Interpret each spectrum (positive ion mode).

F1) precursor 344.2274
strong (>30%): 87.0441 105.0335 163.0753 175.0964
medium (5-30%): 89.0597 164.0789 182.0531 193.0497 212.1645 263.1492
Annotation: The ion is C14H34NO8+. (p = 0.93). Observed at 64 s.

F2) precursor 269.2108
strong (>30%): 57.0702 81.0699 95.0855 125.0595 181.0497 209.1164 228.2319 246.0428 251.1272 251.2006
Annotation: The ion is C16H29O3+. (p = 0.99). Observed at 85 s.

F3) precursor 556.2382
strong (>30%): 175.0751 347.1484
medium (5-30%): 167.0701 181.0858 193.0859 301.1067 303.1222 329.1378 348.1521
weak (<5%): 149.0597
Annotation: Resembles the [M+NH4]+ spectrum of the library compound (COc1ccc(C2Oc3c(OC)cc(CCCO)cc3C2COC2OC(CO)C(O)C(O)C2O)cc1OC, m/z 554.2596); the precursor differs by +O -CH2. (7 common, 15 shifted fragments) That gives C26H34O12 ([M+NH4]+). The scaffold is a hypothesis. Observed at 166 s.

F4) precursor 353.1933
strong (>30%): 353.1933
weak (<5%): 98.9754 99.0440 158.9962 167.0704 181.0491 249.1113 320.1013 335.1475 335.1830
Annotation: The ion is C17H30NaO6+. (p = 0.91). Observed at 187 s.

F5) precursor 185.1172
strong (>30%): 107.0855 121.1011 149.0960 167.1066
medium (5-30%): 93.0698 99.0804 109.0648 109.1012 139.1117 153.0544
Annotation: Fragment formulas: 167.1066 C10H15O2+, 149.0960 C10H13O+, 121.1011 C9H13+, 107.0855 C8H11+. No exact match. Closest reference: Loliolide, CC1(C)CC(O)CC2(C)OC(=O)C=C12 ([M+H]+ 197.1172), shifted by -12.0000 (-C). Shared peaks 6, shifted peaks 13. Formula C10H16O3, [M+H]+. Treat the relationship as a lead only. Observed at 212 s.

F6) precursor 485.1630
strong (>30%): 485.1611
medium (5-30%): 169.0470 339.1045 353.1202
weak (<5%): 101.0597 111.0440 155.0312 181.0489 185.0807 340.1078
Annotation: Fragment formulas: 353.1202 C15H22NaO8+, 339.1045 C14H20NaO8+, 169.0470 C6H10NaO4+. Likely formula C20H30O12 ([M+Na]+, ion C20H30NaO12+). (p = 0.91). Observed at 232 s.

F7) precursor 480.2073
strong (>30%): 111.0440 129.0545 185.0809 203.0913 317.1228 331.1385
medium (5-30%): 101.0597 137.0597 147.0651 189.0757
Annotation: Main product ions: 331.1385 C15H23O8+, 317.1228 C14H21O8+, 203.0913 C9H15O5+, 185.0809 C9H13O4+, 129.0545 C6H9O3+, 111.0440 C6H7O2+. Likely formula C20H30O12 ([M+NH4]+, ion C20H34NO12+). Likely class: Glycerolipids. (p = 0.99). Observed at 233 s.

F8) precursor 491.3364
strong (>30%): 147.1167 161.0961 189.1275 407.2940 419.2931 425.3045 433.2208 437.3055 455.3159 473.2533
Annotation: The ion is C29H47O6+. (p = 0.99). Observed at 239 s.

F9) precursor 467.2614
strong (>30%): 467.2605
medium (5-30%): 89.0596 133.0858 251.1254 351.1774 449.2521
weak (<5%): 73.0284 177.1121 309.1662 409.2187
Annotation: Likely formula C23H40O8 ([M+Na]+, ion C23H40NaO8+). (p = 0.90). Observed at 247 s.

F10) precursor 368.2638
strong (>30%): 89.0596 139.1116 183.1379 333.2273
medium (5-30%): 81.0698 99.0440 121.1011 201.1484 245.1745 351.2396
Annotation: Likely formula C17H34O7 ([M+NH4]+, ion C17H38NO7+). (p = 0.97). Observed at 253 s.

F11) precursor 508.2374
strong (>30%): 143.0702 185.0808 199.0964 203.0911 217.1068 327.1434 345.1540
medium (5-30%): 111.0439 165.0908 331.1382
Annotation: Likely formula C22H34O12 ([M+NH4]+, ion C22H38NO12+). (p = 0.93). Observed at 255 s.

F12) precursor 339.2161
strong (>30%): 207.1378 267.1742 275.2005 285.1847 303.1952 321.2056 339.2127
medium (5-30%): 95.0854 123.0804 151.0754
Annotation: Peaks explained: 321.2056 C19H29O4+, 303.1952 C19H27O3+, 285.1847 C19H25O2+. The ion is C19H31O5+. (p = 0.99). Observed at 301 s.

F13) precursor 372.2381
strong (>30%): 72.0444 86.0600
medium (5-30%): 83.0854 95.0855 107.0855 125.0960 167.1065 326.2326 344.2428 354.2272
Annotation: The ion is C19H34NO6+. (p = 0.98). Observed at 311 s.

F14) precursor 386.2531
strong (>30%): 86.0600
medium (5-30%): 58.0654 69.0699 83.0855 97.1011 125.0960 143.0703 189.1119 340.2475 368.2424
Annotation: Peaks explained: 125.0960 C8H13O+, 86.0600 C4H8NO+. Likely formula C20H35NO6 ([M+H]+, ion C20H36NO6+). (p = 0.84). Observed at 326 s.

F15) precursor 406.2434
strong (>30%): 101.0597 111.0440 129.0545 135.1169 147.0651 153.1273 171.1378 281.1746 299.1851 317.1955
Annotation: Likely formula C19H32O8 ([M+NH4]+, ion C19H36NO8+). (p = 0.96). Observed at 326 s.

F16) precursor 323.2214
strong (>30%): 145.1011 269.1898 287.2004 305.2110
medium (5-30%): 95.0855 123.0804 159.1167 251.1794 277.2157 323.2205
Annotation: Peaks explained: 305.2110 C19H29O3+, 287.2004 C19H27O2+. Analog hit: FA 18:2;O3 | [M+H-2H2O]+ | delta +30.0106 | +CH2O. (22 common, 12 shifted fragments) That gives C19H31O4+. The scaffold is a hypothesis. Observed at 364 s.

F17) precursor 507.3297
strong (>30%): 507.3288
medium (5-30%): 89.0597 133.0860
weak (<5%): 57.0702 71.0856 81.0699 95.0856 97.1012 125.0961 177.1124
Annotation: Peaks explained: 125.0961 C8H13O+, 97.1012 C7H13+, 95.0856 C7H11+, 81.0699 C6H9+, 71.0856 C5H11+, 57.0702 C4H9+. Likely formula C27H48O7 ([M+Na]+, ion C27H48NaO7+). (p = 0.94). Observed at 426 s.
Structure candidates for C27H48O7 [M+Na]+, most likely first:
CCCCCCC(C)(C)c1ccc(OCCOCCOCCOCCOCCOCCO)cc1, p=0.35
CCCCCCCCCc1ccc(OCCOCCOCCOCCOCCOCCO)cc1, p=0.06
something else, p=0.59

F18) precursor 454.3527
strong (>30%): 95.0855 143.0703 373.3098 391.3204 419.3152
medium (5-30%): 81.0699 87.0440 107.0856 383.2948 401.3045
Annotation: Assigned ions: 419.3152 C26H43O4+, 143.0703 C7H11O3+. The ion is C26H48NO5+. (p = 0.96). Observed at 458 s.

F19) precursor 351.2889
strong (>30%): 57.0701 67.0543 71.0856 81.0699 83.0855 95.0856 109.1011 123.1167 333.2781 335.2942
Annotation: Main product ions: 333.2781 C22H37O2+, 109.1011 C8H13+, 95.0856 C7H11+, 83.0855 C6H11+, 81.0699 C6H9+, 57.0701 C4H9+. The ion is C22H39O3+. (p = 1.00). Observed at 474 s.

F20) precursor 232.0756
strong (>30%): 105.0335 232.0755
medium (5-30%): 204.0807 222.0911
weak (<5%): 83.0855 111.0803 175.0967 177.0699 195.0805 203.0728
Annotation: The ion is C16H10NO+. Another ion of the same compound would help confirm this. (p = 0.98). Observed at 484 s.

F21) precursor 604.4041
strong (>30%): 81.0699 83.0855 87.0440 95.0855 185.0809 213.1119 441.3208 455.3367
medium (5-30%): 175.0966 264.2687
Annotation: The ion is C31H58NO10+. Likely class: Glycerolipids. (p = 0.98). Observed at 486 s.

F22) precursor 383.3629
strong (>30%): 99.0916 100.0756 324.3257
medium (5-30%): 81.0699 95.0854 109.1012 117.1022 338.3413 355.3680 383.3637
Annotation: Fragments: 355.3680 C22H47N2O+, 324.3257 C21H42NO+, 117.1022 C5H13N2O+, 100.0756 C5H10NO+, 99.0916 C5H11N2+, 81.0699 C6H9+. Likely formula C23H46N2O2 ([M+H]+, ion C23H47N2O2+). (p = 0.95). Observed at 494 s.

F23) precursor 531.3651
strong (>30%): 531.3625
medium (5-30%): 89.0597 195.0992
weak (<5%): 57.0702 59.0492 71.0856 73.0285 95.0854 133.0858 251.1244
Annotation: Assigned ions: 251.1244 C12H20NaO4+, 195.0992 C9H16NaO3+, 95.0854 C7H11+, 73.0285 C3H5O2+, 71.0856 C5H11+, 57.0702 C4H9+. Likely formula C30H52O6 ([M+Na]+, ion C30H52NaO6+). Likely class: Glycerolipids. (p = 0.95). Observed at 529 s.

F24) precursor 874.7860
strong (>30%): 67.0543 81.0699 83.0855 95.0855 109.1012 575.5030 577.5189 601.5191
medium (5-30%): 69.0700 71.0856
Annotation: Peaks explained: 601.5191 C39H69O4+, 577.5189 C37H69O4+, 575.5030 C37H67O4+, 95.0855 C7H11+. [M+NH4]+ of TG 52:3, C55H100O6 (rule-based lipid annotation). Sum composition; the individual chains are not resolved. Observed at 602 s.

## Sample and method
Source given for the study: built environment
MS platform: Q Exactive
Sample metadata: method: C18 positive ESI Q Exactive Plus; extract: 50% ethanol; setting: research building; surface location: door_handle_office; material: metal surface swab
Study: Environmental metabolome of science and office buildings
